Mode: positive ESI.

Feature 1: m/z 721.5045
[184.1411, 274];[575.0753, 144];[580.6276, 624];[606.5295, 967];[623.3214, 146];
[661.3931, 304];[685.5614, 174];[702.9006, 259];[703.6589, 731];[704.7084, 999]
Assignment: Unassigned. Elutes at 76.2 min.

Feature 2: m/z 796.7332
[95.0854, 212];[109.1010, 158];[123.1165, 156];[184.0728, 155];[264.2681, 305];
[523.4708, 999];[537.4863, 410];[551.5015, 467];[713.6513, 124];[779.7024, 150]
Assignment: Composition C49H98NO6+; not identified further. Class: Glycerolipids. Confidence 0.91. Elutes at 70.5 min.
Assigned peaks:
95.0854: C7H11+
109.1010: C8H13+
123.1165: C9H15+
184.0728: C9H12O4+•
264.2681: C18H34N+
523.4708: C33H63O4+
537.4863: C34H65O4+
551.5015: C35H67O4+

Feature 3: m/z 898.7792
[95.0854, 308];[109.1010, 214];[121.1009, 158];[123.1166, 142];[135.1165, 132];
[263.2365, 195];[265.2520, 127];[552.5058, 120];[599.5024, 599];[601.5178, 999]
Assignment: triacylglycerol; TG 54:5; C57H100O6; [M+NH4]+. Elutes at 70.1 min.
Assigned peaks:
95.0854: C7H11+
109.1010: C8H13+
121.1009: C9H13+
123.1166: C9H15+
135.1165: C10H15+
263.2365: C18H31O+
265.2520: C18H33O+
599.5024: C39H67O4+
601.5178: C39H69O4+

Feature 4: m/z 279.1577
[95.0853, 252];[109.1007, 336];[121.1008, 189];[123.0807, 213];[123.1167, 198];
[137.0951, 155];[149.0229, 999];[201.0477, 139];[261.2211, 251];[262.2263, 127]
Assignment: Ion C16H23O4+, likely [M+H]+ of C16H22O4; structure open. Class: Benzene and substituted derivatives. Confidence 0.96. Elutes at 74.1 min.
Candidates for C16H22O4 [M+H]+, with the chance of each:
Dibutyl phthalate, CCCCOC(=O)c1ccccc1C(=O)OCCCC, p=30%
Diisobutyl phthalate, CC(C)COC(=O)c1ccccc1C(=O)OCC(C)C, p=5%
none of these, p=65%
Assigned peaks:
95.0853: C7H11+
109.1007: C8H13+
121.1008: C9H13+
123.0807: C8H11O+
123.1167: C9H15+
137.0951: C9H13O+
149.0229: C8H5O3+

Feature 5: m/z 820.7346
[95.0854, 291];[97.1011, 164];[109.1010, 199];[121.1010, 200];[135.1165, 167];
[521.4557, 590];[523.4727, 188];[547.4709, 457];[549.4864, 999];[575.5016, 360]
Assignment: triacylglycerol; TG 48:2; C51H94O6; [M+NH4]+. Elutes at 69.8 min.
Assigned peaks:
95.0854: C7H11+
97.1011: C7H13+
109.1010: C8H13+
121.1010: C9H13+
135.1165: C10H15+
521.4557: C33H61O4+
523.4727: C33H63O4+
547.4709: C35H63O4+
549.4864: C35H65O4+
575.5016: C37H67O4+

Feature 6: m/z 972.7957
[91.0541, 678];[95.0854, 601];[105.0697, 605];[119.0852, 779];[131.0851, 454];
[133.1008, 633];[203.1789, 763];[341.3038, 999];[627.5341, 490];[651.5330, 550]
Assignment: [M+NH4]+ of TG 60:10, C63H102O6 (rule-based lipid annotation). Elutes at 70.4 min.
Assigned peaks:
91.0541: C7H7+
95.0854: C7H11+
105.0697: C8H9+
119.0852: C9H11+
131.0851: C10H11+
133.1008: C10H13+
203.1789: C15H23+
341.3038: C21H41O3+
627.5341: C41H71O4+
651.5330: C43H71O4+

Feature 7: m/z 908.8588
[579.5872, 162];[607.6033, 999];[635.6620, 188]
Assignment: Tentative composition C57H114NO6+. Elutes at 73.4 min.
Assigned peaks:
607.6033: C40H79O3+

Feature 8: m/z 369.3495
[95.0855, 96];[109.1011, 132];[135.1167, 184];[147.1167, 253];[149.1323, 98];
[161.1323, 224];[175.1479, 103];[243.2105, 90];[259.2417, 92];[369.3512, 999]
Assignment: Composition C27H45+; not identified further. Class: Steroids and steroid derivatives. Confidence 1.00. Elutes at 71.7 min.
Assigned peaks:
95.0855: C7H11+
109.1011: C8H13+
135.1167: C10H15+
147.1167: C11H15+
149.1323: C11H17+
161.1323: C12H17+
175.1479: C13H19+
243.2105: C18H27+
259.2417: C19H31+
369.3512: precursor

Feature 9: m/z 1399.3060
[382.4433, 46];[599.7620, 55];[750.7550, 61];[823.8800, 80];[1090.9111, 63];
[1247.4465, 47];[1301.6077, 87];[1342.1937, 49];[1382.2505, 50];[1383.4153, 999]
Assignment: Not annotated. Elutes at 76.6 min.

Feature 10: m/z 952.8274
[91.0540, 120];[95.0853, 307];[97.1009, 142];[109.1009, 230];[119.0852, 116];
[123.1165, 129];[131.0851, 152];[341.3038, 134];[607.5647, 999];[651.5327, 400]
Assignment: triacylglycerol; TG 58:6; C61H106O6; [M+NH4]+. Elutes at 71.8 min.
Assigned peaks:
91.0540: C7H7+
95.0853: C7H11+
97.1009: C7H13+
109.1009: C8H13+
119.0852: C9H11+
123.1165: C9H15+
131.0851: C10H11+
341.3038: C21H41O3+
607.5647: C39H75O4+
651.5327: C43H71O4+

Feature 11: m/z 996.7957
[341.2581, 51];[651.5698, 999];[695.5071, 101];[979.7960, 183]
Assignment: Ion C65H106NO6+, likely [M+NH4]+ of C65H102O6; structure open. Class: Glycerolipids. Confidence 0.98. Elutes at 70.0 min.
Assigned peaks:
651.5698: C44H75O3+
695.5071: C43H69NO6+•
979.7960: C65H105NO5+•

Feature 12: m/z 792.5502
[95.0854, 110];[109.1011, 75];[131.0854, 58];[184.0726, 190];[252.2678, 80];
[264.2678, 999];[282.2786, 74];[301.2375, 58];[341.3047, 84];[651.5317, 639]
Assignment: Composition C45H79NO8P+; not identified further. Class: Glycerophospholipids. Confidence 1.00. Elutes at 70.2 min.
Assigned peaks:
95.0854: C7H11+
109.1011: C8H13+
131.0854: C10H11+
184.0726: C5H15NO4P+
252.2678: C17H34N+
264.2678: C18H34N+
282.2786: C18H36NO+
301.2375: C17H33O4+
341.3047: C21H41O3+

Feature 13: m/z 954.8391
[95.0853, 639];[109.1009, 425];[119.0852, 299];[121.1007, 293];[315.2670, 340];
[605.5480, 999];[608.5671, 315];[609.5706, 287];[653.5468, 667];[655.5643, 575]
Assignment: Composition C61H112NO6+; not identified further. Class: Glycerolipids. Confidence 1.00. Elutes at 71.9 min.
Assigned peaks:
95.0853: C7H11+
109.1009: C8H13+
119.0852: C9H11+
121.1007: C9H13+
315.2670: C22H35O+
605.5480: C39H73O4+
653.5468: C43H73O4+
655.5643: C43H75O4+

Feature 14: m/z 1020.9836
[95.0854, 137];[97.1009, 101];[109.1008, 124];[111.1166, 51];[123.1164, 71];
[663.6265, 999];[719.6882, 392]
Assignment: triacylglycerol; TG 62:0; C65H126O6; [M+NH4]+. Elutes at 75.8 min.
Assigned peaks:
95.0854: C7H11+
97.1009: C7H13+
109.1008: C8H13+
111.1166: C8H15+
123.1164: C9H15+
663.6265: C43H83O4+
719.6882: C47H91O4+

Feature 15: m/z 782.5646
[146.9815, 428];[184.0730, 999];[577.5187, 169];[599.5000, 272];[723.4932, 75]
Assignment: Composition C42H82NNaO8P+; not identified further. Class: Glycerophospholipids. Confidence 0.97. Elutes at 79.0 min.
Assigned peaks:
146.9815: C2H5NaO4P+
723.4932: C39H73NaO8P+

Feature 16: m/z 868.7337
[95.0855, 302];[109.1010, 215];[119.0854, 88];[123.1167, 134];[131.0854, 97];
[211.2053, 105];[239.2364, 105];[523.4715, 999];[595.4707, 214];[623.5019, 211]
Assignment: triacylglycerol; TG 52:6; C55H94O6; [M+NH4]+. Elutes at 69.3 min.
Assigned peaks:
95.0855: C7H11+
109.1010: C8H13+
119.0854: C9H11+
123.1167: C9H15+
131.0854: C10H11+
211.2053: C14H27O+
239.2364: C16H31O+
523.4715: C33H63O4+
595.4707: C39H63O4+
623.5019: C41H67O4+

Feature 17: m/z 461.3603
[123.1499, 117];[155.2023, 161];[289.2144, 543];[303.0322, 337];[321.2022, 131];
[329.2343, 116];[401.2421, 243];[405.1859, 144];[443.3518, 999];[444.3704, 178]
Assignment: Composition C29H49O4+; not identified further. Confidence 0.96. Elutes at 73.1 min.
Assigned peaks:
289.2144: C19H29O2+
443.3518: C29H47O3+

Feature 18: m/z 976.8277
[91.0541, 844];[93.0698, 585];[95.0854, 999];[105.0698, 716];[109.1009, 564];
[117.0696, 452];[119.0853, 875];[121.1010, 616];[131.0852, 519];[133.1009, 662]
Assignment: Tentative composition C63H110NO6+. Elutes at 71.2 min.
Assigned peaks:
91.0541: C7H7+
93.0698: C7H9+
95.0854: C7H11+
105.0698: C8H9+
109.1009: C8H13+
117.0696: C9H9+
119.0853: C9H11+
121.1010: C9H13+
131.0852: C10H11+
133.1009: C10H13+

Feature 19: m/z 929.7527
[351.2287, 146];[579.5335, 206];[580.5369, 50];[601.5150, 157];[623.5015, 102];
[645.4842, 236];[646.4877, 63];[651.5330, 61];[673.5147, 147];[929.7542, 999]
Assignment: Tentative composition C59H102NaO6+. Elutes at 71.1 min.
Assigned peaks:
351.2287: C22H32NaO2+
645.4842: C41H66NaO4+
673.5147: C43H70NaO4+
929.7542: precursor

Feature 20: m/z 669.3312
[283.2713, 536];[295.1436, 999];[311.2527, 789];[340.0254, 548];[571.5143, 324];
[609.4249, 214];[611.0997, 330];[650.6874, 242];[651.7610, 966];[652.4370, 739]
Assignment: No annotation. Elutes at 79.8 min.

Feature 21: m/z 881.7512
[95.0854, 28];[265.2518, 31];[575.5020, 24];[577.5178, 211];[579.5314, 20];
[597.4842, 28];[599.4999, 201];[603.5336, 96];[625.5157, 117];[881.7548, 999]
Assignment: Ion C55H102NaO6+, likely [M+Na]+ of C55H102O6; structure open. Class: Glycerolipids. Confidence 0.93. Elutes at 71.5 min.
Assigned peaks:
95.0854: C7H11+
265.2518: C18H33O+
597.4842: C37H66NaO4+
625.5157: C39H70NaO4+
881.7548: precursor

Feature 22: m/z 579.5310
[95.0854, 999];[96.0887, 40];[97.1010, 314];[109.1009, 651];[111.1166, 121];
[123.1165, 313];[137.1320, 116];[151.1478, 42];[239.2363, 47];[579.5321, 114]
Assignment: Composition C37H71O4+; not identified further. Class: Glycerolipids. Confidence 1.00. Elutes at 72.2 min.
Assigned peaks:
95.0854: C7H11+
97.1010: C7H13+
109.1009: C8H13+
111.1166: C8H15+
123.1165: C9H15+
137.1320: C10H17+
151.1478: C11H19+
239.2363: C16H31O+
579.5321: precursor

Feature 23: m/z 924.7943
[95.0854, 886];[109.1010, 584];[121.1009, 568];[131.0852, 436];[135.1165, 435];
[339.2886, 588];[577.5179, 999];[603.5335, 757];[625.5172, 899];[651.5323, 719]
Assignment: Lipid: TG 56:6 (C59H102O6, [M+NH4]+). Elutes at 70.5 min.
Assigned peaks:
95.0854: C7H11+
109.1010: C8H13+
121.1009: C9H13+
131.0852: C10H11+
135.1165: C10H15+
339.2886: C21H39O3+
577.5179: C37H69O4+
603.5335: C39H71O4+
625.5172: C41H69O4+
651.5323: C43H71O4+

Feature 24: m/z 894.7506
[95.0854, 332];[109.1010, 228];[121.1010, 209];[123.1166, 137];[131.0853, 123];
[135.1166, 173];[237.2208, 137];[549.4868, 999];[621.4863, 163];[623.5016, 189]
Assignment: Level 3: TG 54:7 | C57H96O6 | [M+NH4]+. Elutes at 69.4 min.
Assigned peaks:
95.0854: C7H11+
109.1010: C8H13+
121.1010: C9H13+
123.1166: C9H15+
131.0853: C10H11+
135.1166: C10H15+
237.2208: C16H29O+
549.4868: C35H65O4+
621.4863: C41H65O4+
623.5016: C41H67O4+

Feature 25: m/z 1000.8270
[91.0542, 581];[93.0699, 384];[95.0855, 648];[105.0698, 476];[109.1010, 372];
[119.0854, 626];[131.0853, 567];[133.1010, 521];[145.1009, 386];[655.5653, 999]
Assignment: triacylglycerol; TG 62:10; C65H106O6; [M+NH4]+. Elutes at 70.9 min.
Assigned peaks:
91.0542: C7H7+
93.0699: C7H9+
95.0855: C7H11+
105.0698: C8H9+
109.1010: C8H13+
119.0854: C9H11+
131.0853: C10H11+
133.1010: C10H13+
145.1009: C11H13+
655.5653: C43H75O4+

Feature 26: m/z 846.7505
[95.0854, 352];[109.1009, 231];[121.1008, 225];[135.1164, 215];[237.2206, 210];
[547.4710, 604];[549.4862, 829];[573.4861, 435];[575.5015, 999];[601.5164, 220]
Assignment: Level 3: TG 50:3 | C53H96O6 | [M+NH4]+. Elutes at 69.9 min.
Assigned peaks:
95.0854: C7H11+
109.1009: C8H13+
121.1008: C9H13+
135.1164: C10H15+
237.2206: C16H29O+
547.4710: C35H63O4+
549.4862: C35H65O4+
573.4861: C37H65O4+
575.5015: C37H67O4+
601.5164: C39H69O4+

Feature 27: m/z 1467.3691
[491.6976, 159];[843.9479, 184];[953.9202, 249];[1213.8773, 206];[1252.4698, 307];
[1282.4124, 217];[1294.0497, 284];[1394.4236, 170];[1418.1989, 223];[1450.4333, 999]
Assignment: Unassigned. Elutes at 77.5 min.

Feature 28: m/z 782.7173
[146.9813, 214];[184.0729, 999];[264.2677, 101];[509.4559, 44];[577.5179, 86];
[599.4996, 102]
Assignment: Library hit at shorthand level: TG 45:0 | C48H92O6 | [M+NH4]+. Belongs to triacylglycerol. Elutes at 70.0 min.
Assigned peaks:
184.0729: C9H12O4+•
509.4559: C32H61O4+

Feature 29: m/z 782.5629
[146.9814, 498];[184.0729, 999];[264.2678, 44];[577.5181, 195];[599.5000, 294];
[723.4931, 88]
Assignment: Composition C42H82NNaO8P+; not identified further. Class: Glycerophospholipids. Confidence 0.97. Elutes at 80.1 min.
Assigned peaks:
146.9814: C2H5NaO4P+
264.2678: C18H34N+
723.4931: C39H73NaO8P+

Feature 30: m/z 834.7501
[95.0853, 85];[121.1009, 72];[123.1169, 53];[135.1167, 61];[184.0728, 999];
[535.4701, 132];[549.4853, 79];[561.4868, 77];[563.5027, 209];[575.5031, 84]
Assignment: Lipid: TG 49:2 (C52H96O6, [M+NH4]+). Elutes at 70.3 min.
Assigned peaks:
95.0853: C7H11+
121.1009: C9H13+
123.1169: C9H15+
135.1167: C10H15+
535.4701: C34H63O4+
549.4853: C35H65O4+
561.4868: C36H65O4+
563.5027: C36H67O4+
575.5031: C37H67O4+

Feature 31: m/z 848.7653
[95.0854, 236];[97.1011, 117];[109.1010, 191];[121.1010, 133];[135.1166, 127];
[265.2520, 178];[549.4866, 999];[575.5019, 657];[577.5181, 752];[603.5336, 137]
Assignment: Lipid: TG 50:2 (C53H98O6, [M+NH4]+). Elutes at 70.6 min.
Assigned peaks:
95.0854: C7H11+
97.1011: C7H13+
109.1010: C8H13+
121.1010: C9H13+
135.1166: C10H15+
265.2520: C18H33O+
549.4866: C35H65O4+
575.5019: C37H67O4+
577.5181: C37H69O4+
603.5336: C39H71O4+

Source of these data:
Source: Mus musculus
Mass spectrometer: LTQ Orbitrap Velos
Preparation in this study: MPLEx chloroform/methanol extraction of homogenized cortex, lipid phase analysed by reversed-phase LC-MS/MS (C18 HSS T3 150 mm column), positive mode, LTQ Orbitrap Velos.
Strain: C57BL/6J
Method: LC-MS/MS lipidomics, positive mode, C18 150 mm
Treatment: mock (PBS)
Time: 1 days
Extract: MPLEx chloroform/methanol, lipid phase
Material: brain cortex
Dataset: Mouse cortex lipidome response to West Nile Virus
Keywords: omics, lipidomics, WNV
MassIVE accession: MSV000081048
